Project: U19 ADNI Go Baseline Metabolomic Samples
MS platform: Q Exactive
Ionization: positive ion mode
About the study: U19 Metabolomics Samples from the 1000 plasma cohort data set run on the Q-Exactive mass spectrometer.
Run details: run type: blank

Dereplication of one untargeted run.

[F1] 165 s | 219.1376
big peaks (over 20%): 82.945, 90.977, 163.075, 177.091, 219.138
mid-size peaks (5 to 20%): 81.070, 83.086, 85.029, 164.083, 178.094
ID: The ion is C14H19O2+. Confidence 0.97.
Peak formulas, by exact mass: m/z 81.070 C6H9+; m/z 83.086 C6H11+; m/z 85.029 C4H5O2+; m/z 163.075 C10H11O2+; m/z 164.083 C10H12O2+•; m/z 177.091 C11H13O2+; m/z 219.138 precursor

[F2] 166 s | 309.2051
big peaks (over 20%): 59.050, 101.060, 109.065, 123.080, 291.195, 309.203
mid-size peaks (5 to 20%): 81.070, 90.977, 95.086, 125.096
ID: The ion is C18H29O4+. Confidence 0.94.
Peak formulas, by exact mass: m/z 59.050 C3H7O+; m/z 81.070 C6H9+; m/z 95.086 C7H11+; m/z 101.060 C5H9O2+; m/z 109.065 C7H9O+; m/z 123.080 C8H11O+; m/z 125.096 C8H13O+; m/z 291.195 C18H27O3+; m/z 309.203 precursor

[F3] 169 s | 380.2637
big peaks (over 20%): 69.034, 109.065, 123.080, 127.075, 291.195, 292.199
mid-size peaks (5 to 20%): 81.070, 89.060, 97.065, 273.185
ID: Likely formula C18H34O7 ([M+NH4]+, ion C18H38NO7+). Confidence 0.95.
Peak formulas, by exact mass: m/z 69.034 C4H5O+; m/z 81.070 C6H9+; m/z 89.060 C4H9O2+; m/z 97.065 C6H9O+; m/z 109.065 C7H9O+; m/z 123.080 C8H11O+; m/z 127.075 C7H11O2+; m/z 291.195 C18H27O3+

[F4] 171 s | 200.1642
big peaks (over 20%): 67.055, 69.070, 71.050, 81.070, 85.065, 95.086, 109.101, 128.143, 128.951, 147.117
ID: The ion is C11H22NO2+. Confidence 0.96.
Peak formulas, by exact mass: m/z 67.055 C5H7+; m/z 69.070 C5H9+; m/z 71.050 C4H7O+; m/z 81.070 C6H9+; m/z 85.065 C5H9O+; m/z 95.086 C7H11+; m/z 109.101 C8H13+; m/z 147.117 C11H15+

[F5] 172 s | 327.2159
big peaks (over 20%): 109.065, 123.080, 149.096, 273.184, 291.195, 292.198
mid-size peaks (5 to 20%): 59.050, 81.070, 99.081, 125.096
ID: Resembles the [M+H-H2O]+ spectrum of FA 18:2;O3 (m/z 311.2217); the precursor differs by +O. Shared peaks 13, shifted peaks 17. Ion formula C18H31O5+. The scaffold is a hypothesis.
Peak formulas, by exact mass: m/z 81.070 C6H9+; m/z 99.081 C6H11O+; m/z 109.065 C7H9O+; m/z 123.080 C8H11O+; m/z 125.096 C8H13O+; m/z 149.096 C10H13O+; m/z 273.184 C18H25O2+; m/z 291.195 C18H27O3+
